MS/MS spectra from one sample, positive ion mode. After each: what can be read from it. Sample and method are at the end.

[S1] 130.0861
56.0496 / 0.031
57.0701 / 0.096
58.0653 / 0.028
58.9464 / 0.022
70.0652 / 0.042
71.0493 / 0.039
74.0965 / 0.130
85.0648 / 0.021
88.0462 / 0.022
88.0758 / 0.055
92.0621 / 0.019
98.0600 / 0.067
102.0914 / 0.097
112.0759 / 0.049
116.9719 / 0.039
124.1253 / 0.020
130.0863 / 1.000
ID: The ion is C6H12NO2+. Confidence 1.00. Retention 932 s.
Peak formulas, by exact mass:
  56.0496 C3H6N+ (loss of C3H6O2)
  57.0701 C4H9+ (loss of C2H3NO2)
  58.0653 C3H8N+ (loss of C3H4O2)
  70.0652 C4H8N+ (loss of C2H4O2)
  71.0493 C4H7O+ (loss of C2H5NO)
  74.0965 C4H12N+ (loss of C2O2)
  85.0648 C5H9O+ (loss of CH3NO)
  88.0758 C4H10NO+ (loss of C2H2O)
  98.0600 C5H8NO+ (loss of CH4O)
  102.0914 C5H12NO+ (loss of CO)
  112.0759 C6H10NO+ (loss of H2O)
  130.0863 C6H12NO2+ precursor

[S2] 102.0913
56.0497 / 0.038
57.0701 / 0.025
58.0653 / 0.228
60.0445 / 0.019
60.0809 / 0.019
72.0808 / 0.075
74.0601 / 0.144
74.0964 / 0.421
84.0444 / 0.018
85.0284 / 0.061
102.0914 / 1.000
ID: The ion is C5H12NO+. Confidence 1.00. Retention 934 s.
Peak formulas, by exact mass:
  56.0497 C3H6N+ (loss of C2H6O)
  57.0701 C4H9+ (loss of CH3NO)
  58.0653 C3H8N+ (loss of C2H4O)
  60.0445 C2H6NO+ (loss of C3H6)
  60.0809 C3H10N+ (loss of C2H2O)
  72.0808 C4H10N+ (loss of CH2O)
  74.0601 C3H8NO+ (loss of C2H4)
  74.0964 C4H12N+ (loss of CO)
  102.0914 C5H12NO+ precursor

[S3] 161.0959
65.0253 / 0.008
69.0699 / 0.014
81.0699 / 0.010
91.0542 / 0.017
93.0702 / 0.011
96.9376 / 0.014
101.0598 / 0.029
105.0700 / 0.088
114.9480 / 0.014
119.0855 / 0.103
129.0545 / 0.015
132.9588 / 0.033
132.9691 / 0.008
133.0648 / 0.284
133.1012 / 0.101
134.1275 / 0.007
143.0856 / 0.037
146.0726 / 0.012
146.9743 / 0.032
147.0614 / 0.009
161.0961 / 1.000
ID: The ion is C11H13O+. Confidence 0.99. Retention 934 s.
Peak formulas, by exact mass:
  69.0699 C5H9+ (loss of C6H4O)
  91.0542 C7H7+ (loss of C4H6O)
  105.0700 C8H9+ (loss of C3H4O)
  119.0855 C9H11+ (loss of C2H2O)
  133.0648 C9H9O+ (loss of C2H4)
  133.1012 C10H13+ (loss of CO)
  143.0856 C11H11+ (loss of H2O)
  161.0961 C11H13O+ precursor

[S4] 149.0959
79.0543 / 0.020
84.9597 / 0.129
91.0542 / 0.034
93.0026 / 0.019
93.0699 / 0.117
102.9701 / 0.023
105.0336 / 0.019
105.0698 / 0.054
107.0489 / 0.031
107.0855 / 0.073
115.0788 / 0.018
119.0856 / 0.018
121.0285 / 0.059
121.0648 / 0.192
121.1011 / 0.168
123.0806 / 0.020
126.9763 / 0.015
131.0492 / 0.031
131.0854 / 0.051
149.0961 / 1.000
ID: The ion is C10H13O+. Confidence 1.00. Retention 934 s.
Peak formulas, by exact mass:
  79.0543 C6H7+ (loss of C4H6O)
  91.0542 C7H7+ (loss of C3H6O)
  93.0699 C7H9+ (loss of C3H4O)
  105.0336 C7H5O+ (loss of C3H8)
  105.0698 C8H9+ (loss of C2H4O)
  107.0489 C7H7O+ (loss of C3H6)
  107.0855 C8H11+ (loss of C2H2O)
  119.0856 C9H11+ (loss of CH2O)
  121.0648 C8H9O+ (loss of C2H4)
  121.1011 C9H13+ (loss of CO)
  123.0806 C8H11O+ (loss of C2H2)
  131.0854 C10H11+ (loss of H2O)
  149.0961 C10H13O+ precursor

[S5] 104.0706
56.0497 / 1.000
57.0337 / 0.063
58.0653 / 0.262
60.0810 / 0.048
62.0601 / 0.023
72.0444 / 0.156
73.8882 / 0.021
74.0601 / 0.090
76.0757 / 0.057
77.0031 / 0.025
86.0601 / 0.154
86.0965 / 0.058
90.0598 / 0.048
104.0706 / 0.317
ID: The ion is C4H10NO2+. Confidence 1.00. Retention 935 s.
Peak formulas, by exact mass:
  56.0497 C3H6N+ (loss of CH4O2)
  57.0337 C3H5O+ (loss of CH5NO)
  58.0653 C3H8N+ (loss of CH2O2)
  60.0810 C3H10N+ (loss of CO2)
  72.0444 C3H6NO+ (loss of CH4O)
  74.0601 C3H8NO+ (loss of CH2O)
  76.0757 C3H10NO+ (loss of CO)
  86.0601 C4H8NO+ (loss of H2O)
  104.0706 C4H10NO2+ precursor

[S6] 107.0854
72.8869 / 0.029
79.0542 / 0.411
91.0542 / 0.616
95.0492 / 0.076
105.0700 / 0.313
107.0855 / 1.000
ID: The ion is C8H11+. Confidence 1.00. Retention 935 s.
Candidates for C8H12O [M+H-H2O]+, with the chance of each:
  2,5-dimethylcyclohexa-2,4-dien-1-ol, CC1=CC=C(C)C(O)C1: 0.07
  1,5-dimethylcyclohexa-2,4-dien-1-ol, CC1=CC=CC(C)(O)C1: 0.06
  1,4-dimethylcyclohexa-2,4-dien-1-ol, CC1=CCC(C)(O)C=C1: 0.05
  other: 0.82
Peak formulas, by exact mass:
  79.0542 C6H7+ (loss of C2H4)
  91.0542 C7H7+ (loss of CH4)
  107.0855 C8H11+ precursor

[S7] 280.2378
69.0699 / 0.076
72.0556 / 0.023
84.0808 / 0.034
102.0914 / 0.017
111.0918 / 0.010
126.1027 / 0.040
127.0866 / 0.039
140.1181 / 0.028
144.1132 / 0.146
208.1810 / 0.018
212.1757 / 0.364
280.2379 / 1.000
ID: The ion is C16H30N3O+. Confidence 0.98. Retention 938 s.
Peak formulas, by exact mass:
  69.0699 C5H9+
  84.0808 C5H10N+
  102.0914 C5H12NO+
  126.1027 C6H12N3+
  127.0866 C6H11N2O+
  140.1181 C7H14N3+
  144.1132 C6H14N3O+
  208.1810 C12H22N3+ (loss of C4H8O)
  212.1757 C11H22N3O+ (loss of C5H8)
  280.2379 C16H30N3O+ precursor

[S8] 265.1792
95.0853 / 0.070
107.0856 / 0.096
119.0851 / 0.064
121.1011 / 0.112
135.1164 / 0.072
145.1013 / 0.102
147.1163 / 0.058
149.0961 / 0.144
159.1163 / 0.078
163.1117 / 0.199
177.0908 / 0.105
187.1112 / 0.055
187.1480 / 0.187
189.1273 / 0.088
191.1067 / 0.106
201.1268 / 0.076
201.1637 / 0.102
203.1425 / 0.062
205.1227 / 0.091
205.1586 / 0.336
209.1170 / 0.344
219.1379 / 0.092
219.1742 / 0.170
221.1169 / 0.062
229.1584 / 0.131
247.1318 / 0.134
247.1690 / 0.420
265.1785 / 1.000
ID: The ion is C16H25O3+. Confidence 1.00. Retention 939 s.
Candidates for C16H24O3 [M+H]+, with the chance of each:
  dinor-OPDA, CCC=CCC1C(=O)C=CC1CCCCCC(=O)O: 0.10
  other: 0.90
Peak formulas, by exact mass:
  95.0853 C7H11+
  107.0856 C8H11+
  119.0851 C9H11+
  121.1011 C9H13+
  135.1164 C10H15+
  145.1013 C11H13+
  147.1163 C11H15+
  149.0961 C10H13O+
  159.1163 C12H15+
  163.1117 C11H15O+
  177.0908 C11H13O2+ (loss of C5H12O)
  187.1112 C13H15O+ (loss of C3H10O2)
  187.1480 C14H19+ (loss of C2H6O3)
  189.1273 C13H17O+ (loss of C3H8O2)
  191.1067 C12H15O2+ (loss of C4H10O)
  201.1268 C14H17O+ (loss of C2H8O2)
  201.1637 C15H21+ (loss of CH2O2 + H2O)
  203.1425 C14H19O+ (loss of C2H6O2)
  205.1227 C13H17O2+ (loss of C3H8O)
  205.1586 C14H21O+ (loss of C2H4O2)
  209.1170 C12H17O3+ (loss of C4H8)
  219.1379 C14H19O2+ (loss of C2H6O)
  219.1742 C15H23O+ (loss of CH2O2)
  221.1169 C13H17O3+ (loss of C3H8)
  229.1584 C16H21O+ (loss of 2 H2O)
  247.1690 C16H23O2+ (loss of H2O)
  265.1785 C16H25O3+ precursor

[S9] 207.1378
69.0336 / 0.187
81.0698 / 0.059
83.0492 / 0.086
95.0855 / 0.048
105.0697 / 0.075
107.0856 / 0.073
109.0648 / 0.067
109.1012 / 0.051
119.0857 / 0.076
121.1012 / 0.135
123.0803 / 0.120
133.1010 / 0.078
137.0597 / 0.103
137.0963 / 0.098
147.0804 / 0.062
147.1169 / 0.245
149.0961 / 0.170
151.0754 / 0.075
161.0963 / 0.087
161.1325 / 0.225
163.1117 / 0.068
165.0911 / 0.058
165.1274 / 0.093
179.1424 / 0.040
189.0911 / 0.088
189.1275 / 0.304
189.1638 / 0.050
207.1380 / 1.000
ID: The ion is C13H19O2+. Confidence 1.00. Retention 940 s.
Peak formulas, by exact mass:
  69.0336 C4H5O+
  81.0698 C6H9+
  83.0492 C5H7O+
  95.0855 C7H11+
  105.0697 C8H9+
  107.0856 C8H11+
  109.0648 C7H9O+ (loss of C6H10O)
  109.1012 C8H13+ (loss of C5H6O2)
  119.0857 C9H11+ (loss of C4H8O2)
  121.1012 C9H13+ (loss of C4H6O2)
  123.0803 C8H11O+ (loss of C5H8O)
  133.1010 C10H13+ (loss of C3H6O2)
  137.0597 C8H9O2+ (loss of C5H10)
  137.0963 C9H13O+ (loss of C4H6O)
  147.0804 C10H11O+ (loss of C3H8O)
  147.1169 C11H15+ (loss of C2H4O2)
  149.0961 C10H13O+ (loss of C3H6O)
  151.0754 C9H11O2+ (loss of C4H8)
  161.0963 C11H13O+ (loss of C2H6O)
  161.1325 C12H17+ (loss of CH2O2)
  163.1117 C11H15O+ (loss of C2H4O)
  165.0911 C10H13O2+ (loss of C3H6)
  165.1274 C11H17O+ (loss of C2H2O)
  179.1424 C12H19O+ (loss of CO)
  189.1275 C13H17O+ (loss of H2O)
  207.1380 C13H19O2+ precursor

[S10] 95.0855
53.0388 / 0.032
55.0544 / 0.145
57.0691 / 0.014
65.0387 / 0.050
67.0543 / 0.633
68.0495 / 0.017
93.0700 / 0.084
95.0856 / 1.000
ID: The ion is C7H11+. Confidence 1.00. Retention 940 s.
Peak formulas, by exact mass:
  53.0388 C4H5+ (loss of C3H6)
  55.0544 C4H7+ (loss of C3H4)
  65.0387 C5H5+ (loss of C2H6)
  67.0543 C5H7+ (loss of C2H4)
  95.0856 C7H11+ precursor

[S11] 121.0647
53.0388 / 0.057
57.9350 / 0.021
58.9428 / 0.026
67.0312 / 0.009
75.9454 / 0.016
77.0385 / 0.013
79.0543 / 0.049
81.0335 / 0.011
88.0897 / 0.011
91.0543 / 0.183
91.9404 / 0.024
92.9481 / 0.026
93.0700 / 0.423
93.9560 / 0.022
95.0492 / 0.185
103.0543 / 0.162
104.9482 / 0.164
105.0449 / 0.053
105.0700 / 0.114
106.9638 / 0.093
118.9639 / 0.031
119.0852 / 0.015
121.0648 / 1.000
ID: The ion is C8H9O+. Confidence 1.00. Retention 941 s.
Peak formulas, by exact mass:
  53.0388 C4H5+ (loss of C4H4O)
  79.0543 C6H7+ (loss of C2H2O)
  91.0543 C7H7+ (loss of CH2O)
  93.0700 C7H9+ (loss of CO)
  95.0492 C6H7O+ (loss of C2H2)
  103.0543 C8H7+ (loss of H2O)
  121.0648 C8H9O+ precursor

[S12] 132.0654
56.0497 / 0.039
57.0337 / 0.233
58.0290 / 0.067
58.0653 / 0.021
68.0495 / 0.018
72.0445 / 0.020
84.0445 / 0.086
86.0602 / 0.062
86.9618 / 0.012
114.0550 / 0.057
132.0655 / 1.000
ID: C5H10NO3+; most likely C5H9NO3 as [M+H]+. No structure assigned. Confidence 0.72. Retention 941 s.
Peak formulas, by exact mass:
  56.0497 C3H6N+ (loss of C2H4O3)
  57.0337 C3H5O+ (loss of C2H5NO2)
  58.0290 C2H4NO+ (loss of C3H6O2)
  58.0653 C3H8N+ (loss of C2H2O3)
  68.0495 C4H6N+ (loss of CH2O2 + H2O)
  72.0445 C3H6NO+ (loss of C2H4O2)
  84.0445 C4H6NO+ (loss of CH4O2)
  86.0602 C4H8NO+ (loss of CH2O2)
  114.0550 C5H8NO2+ (loss of H2O)
  132.0655 C5H10NO3+ precursor

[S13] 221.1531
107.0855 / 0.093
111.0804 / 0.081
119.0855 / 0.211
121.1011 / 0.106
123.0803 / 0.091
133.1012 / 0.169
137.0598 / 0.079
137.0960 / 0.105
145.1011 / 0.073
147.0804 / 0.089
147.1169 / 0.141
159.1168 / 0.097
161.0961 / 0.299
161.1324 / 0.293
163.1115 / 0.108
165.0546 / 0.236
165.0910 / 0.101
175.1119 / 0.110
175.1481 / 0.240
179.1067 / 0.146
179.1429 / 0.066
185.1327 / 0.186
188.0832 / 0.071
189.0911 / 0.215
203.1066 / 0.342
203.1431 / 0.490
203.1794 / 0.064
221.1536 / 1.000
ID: The ion is C14H21O2+. Confidence 1.00. Retention 943 s.
Peak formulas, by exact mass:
  107.0855 C8H11+
  111.0804 C7H11O+
  119.0855 C9H11+
  121.1011 C9H13+
  123.0803 C8H11O+ (loss of C6H10O)
  133.1012 C10H13+ (loss of C4H8O2)
  137.0598 C8H9O2+ (loss of C6H12)
  137.0960 C9H13O+ (loss of C5H8O)
  145.1011 C11H13+ (loss of C3H8O2)
  147.0804 C10H11O+ (loss of C4H10O)
  147.1169 C11H15+ (loss of C3H6O2)
  159.1168 C12H15+ (loss of C2H6O2)
  161.0961 C11H13O+ (loss of C3H8O)
  161.1324 C12H17+ (loss of C2H4O2)
  163.1115 C11H15O+ (loss of C3H6O)
  165.0910 C10H13O2+ (loss of C4H8)
  175.1119 C12H15O+ (loss of C2H6O)
  175.1481 C13H19+ (loss of CH2O2)
  179.1067 C11H15O2+ (loss of C3H6)
  179.1429 C12H19O+ (loss of C2H2O)
  185.1327 C14H17+ (loss of 2 H2O)
  203.1431 C14H19O+ (loss of H2O)
  221.1536 C14H21O2+ precursor

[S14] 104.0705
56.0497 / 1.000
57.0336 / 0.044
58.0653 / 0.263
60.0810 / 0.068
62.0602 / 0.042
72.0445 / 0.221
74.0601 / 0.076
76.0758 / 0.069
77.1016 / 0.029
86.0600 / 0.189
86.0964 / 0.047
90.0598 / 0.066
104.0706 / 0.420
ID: The ion is C4H10NO2+. Confidence 1.00. Retention 945 s.
Peak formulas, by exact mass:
  56.0497 C3H6N+ (loss of CH4O2)
  57.0336 C3H5O+ (loss of CH5NO)
  58.0653 C3H8N+ (loss of CH2O2)
  60.0810 C3H10N+ (loss of CO2)
  62.0602 C2H8NO+ (loss of C2H2O)
  72.0445 C3H6NO+ (loss of CH4O)
  74.0601 C3H8NO+ (loss of CH2O)
  76.0758 C3H10NO+ (loss of CO)
  86.0600 C4H8NO+ (loss of H2O)
  104.0706 C4H10NO2+ precursor

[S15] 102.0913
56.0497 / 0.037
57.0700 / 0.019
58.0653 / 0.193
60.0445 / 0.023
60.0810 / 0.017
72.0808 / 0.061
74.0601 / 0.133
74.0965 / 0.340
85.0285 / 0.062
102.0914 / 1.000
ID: The ion is C5H12NO+. Confidence 1.00. Retention 946 s.
Peak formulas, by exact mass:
  56.0497 C3H6N+ (loss of C2H6O)
  57.0700 C4H9+ (loss of CH3NO)
  58.0653 C3H8N+ (loss of C2H4O)
  60.0445 C2H6NO+ (loss of C3H6)
  60.0810 C3H10N+ (loss of C2H2O)
  72.0808 C4H10N+ (loss of CH2O)
  74.0601 C3H8NO+ (loss of C2H4)
  74.0965 C4H12N+ (loss of CO)
  102.0914 C5H12NO+ precursor

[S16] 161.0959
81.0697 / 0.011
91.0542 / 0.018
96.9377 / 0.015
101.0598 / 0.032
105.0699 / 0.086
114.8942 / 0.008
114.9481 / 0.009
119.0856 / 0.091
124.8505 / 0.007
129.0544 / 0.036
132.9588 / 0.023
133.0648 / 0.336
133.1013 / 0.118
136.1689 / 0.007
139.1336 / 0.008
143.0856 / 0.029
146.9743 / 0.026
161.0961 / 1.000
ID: The ion is C11H13O+. Confidence 1.00. Retention 946 s.
Peak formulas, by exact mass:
  91.0542 C7H7+ (loss of C4H6O)
  105.0699 C8H9+ (loss of C3H4O)
  119.0856 C9H11+ (loss of C2H2O)
  133.0648 C9H9O+ (loss of C2H4)
  133.1013 C10H13+ (loss of CO)
  143.0856 C11H11+ (loss of H2O)
  161.0961 C11H13O+ precursor

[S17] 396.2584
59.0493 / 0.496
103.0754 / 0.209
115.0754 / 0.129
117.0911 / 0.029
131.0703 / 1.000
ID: C18H38NO8+; most likely C18H34O8 as [M+NH4]+. No structure assigned. Confidence 0.93. Retention 949 s.
Peak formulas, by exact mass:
  59.0493 C3H7O+
  103.0754 C5H11O2+
  115.0754 C6H11O2+
  131.0703 C6H11O3+

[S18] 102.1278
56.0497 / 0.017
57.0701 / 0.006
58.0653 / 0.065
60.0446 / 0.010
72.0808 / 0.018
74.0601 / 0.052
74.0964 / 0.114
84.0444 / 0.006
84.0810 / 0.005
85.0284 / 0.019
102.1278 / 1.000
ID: C6H16N+; most likely C6H15N as [M+H]+. No structure assigned. Likely class: Organonitrogen compounds. Confidence 0.97. Retention 950 s.
Candidates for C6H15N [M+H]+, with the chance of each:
  Triethylamine, CCN(CC)CC: 0.34
  other: 0.66
Peak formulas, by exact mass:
  57.0701 C4H9+ (loss of C2H7N)
  58.0653 C3H8N+ (loss of C3H8)
  72.0808 C4H10N+ (loss of C2H6)
  74.0964 C4H12N+ (loss of C2H4)
  102.1278 C6H16N+ precursor

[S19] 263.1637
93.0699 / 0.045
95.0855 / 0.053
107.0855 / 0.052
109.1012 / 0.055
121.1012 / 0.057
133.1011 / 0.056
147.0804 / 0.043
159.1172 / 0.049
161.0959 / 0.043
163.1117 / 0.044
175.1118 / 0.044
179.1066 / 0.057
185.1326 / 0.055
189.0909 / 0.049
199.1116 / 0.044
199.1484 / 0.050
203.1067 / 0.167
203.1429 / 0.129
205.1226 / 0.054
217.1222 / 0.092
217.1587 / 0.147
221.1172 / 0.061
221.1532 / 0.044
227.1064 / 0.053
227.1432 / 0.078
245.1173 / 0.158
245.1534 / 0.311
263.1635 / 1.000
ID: The ion is C16H23O3+. Confidence 1.00. Retention 951 s.
Peak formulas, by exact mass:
  93.0699 C7H9+
  95.0855 C7H11+
  107.0855 C8H11+
  109.1012 C8H13+
  121.1012 C9H13+
  133.1011 C10H13+
  147.0804 C10H11O+
  159.1172 C12H15+
  161.0959 C11H13O+
  163.1117 C11H15O+
  175.1118 C12H15O+ (loss of C4H8O2)
  179.1066 C11H15O2+ (loss of C5H8O)
  185.1326 C14H17+ (loss of C2H6O3)
  189.0909 C12H13O2+ (loss of C4H10O)
  199.1116 C14H15O+ (loss of C2H8O2)
  199.1484 C15H19+ (loss of CH2O2 + H2O)
  203.1067 C13H15O2+ (loss of C3H8O)
  203.1429 C14H19O+ (loss of C2H4O2)
  205.1226 C13H17O2+ (loss of C3H6O)
  217.1222 C14H17O2+ (loss of C2H6O)
  217.1587 C15H21O+ (loss of CH2O2)
  221.1172 C13H17O3+ (loss of C3H6)
  221.1532 C14H21O2+ (loss of C2H2O)
  227.1432 C16H19O+ (loss of 2 H2O)
  245.1534 C16H21O2+ (loss of H2O)
  263.1635 C16H23O3+ precursor

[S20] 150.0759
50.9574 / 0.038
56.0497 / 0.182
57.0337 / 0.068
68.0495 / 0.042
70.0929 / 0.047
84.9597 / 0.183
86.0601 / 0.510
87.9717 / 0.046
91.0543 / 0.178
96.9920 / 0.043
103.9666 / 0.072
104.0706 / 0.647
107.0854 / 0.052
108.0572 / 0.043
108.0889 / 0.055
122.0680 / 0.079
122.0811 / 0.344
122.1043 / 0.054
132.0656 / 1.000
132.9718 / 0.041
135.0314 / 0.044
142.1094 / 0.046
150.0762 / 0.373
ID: C5H12NO4+; most likely C5H11NO4 as [M+H]+. No structure assigned. Likely class: Carboxylic acids and derivatives. Confidence 0.97. Retention 951 s.
Candidates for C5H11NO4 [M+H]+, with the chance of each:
  N-[1,3-dihydroxy-2-(hydroxymethyl)propan-2-yl]formamide, O=CNC(CO)(CO)CO: 0.48
  N-(2,3,4-trihydroxybutyl)formamide, O=CNCC(O)C(O)CO: 0.10
  other: 0.42
Peak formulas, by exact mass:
  56.0497 C3H6N+ (loss of C2H6O4)
  57.0337 C3H5O+ (loss of C2H7NO3)
  68.0495 C4H6N+ (loss of CH6O4)
  86.0601 C4H8NO+ (loss of CH2O2 + H2O)
  104.0706 C4H10NO2+ (loss of CH2O2)
  122.0811 C4H12NO3+ (loss of CO)
  132.0656 C5H10NO3+ (loss of H2O)
  150.0762 C5H12NO4+ precursor

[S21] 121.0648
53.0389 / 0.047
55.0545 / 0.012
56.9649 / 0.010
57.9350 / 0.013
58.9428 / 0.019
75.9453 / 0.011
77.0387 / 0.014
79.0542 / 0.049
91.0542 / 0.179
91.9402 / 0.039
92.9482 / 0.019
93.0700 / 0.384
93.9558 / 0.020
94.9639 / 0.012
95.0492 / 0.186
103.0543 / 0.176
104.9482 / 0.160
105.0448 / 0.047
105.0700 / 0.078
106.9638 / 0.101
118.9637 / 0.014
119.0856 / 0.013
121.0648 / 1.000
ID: The ion is C8H9O+. Confidence 1.00. Retention 952 s.
Peak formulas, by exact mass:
  53.0389 C4H5+ (loss of C4H4O)
  79.0542 C6H7+ (loss of C2H2O)
  91.0542 C7H7+ (loss of CH2O)
  93.0700 C7H9+ (loss of CO)
  95.0492 C6H7O+ (loss of C2H2)
  103.0543 C8H7+ (loss of H2O)
  121.0648 C8H9O+ precursor

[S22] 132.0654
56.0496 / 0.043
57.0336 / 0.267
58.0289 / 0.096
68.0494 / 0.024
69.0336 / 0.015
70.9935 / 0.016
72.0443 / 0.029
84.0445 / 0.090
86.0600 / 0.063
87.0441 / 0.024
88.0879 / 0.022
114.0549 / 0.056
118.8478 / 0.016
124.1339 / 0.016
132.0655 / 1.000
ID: The ion is C5H10NO3+. Confidence 1.00. Retention 952 s.
Peak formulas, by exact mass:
  56.0496 C3H6N+ (loss of C2H4O3)
  57.0336 C3H5O+ (loss of C2H5NO2)
  58.0289 C2H4NO+ (loss of C3H6O2)
  68.0494 C4H6N+ (loss of CH2O2 + H2O)
  69.0336 C4H5O+ (loss of CH5NO2)
  72.0443 C3H6NO+ (loss of C2H4O2)
  84.0445 C4H6NO+ (loss of CH4O2)
  86.0600 C4H8NO+ (loss of CH2O2)
  87.0441 C4H7O2+ (loss of CH3NO)
  114.0549 C5H8NO2+ (loss of H2O)
  132.0655 C5H10NO3+ precursor

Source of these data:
Mass spectrometer: Q Exactive HF
Extract: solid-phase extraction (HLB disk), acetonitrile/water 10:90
Setting: river, Luxembourg monitoring
Material: river surface water
Method: LC-HRMS Q Exactive HF, positive mode
Study: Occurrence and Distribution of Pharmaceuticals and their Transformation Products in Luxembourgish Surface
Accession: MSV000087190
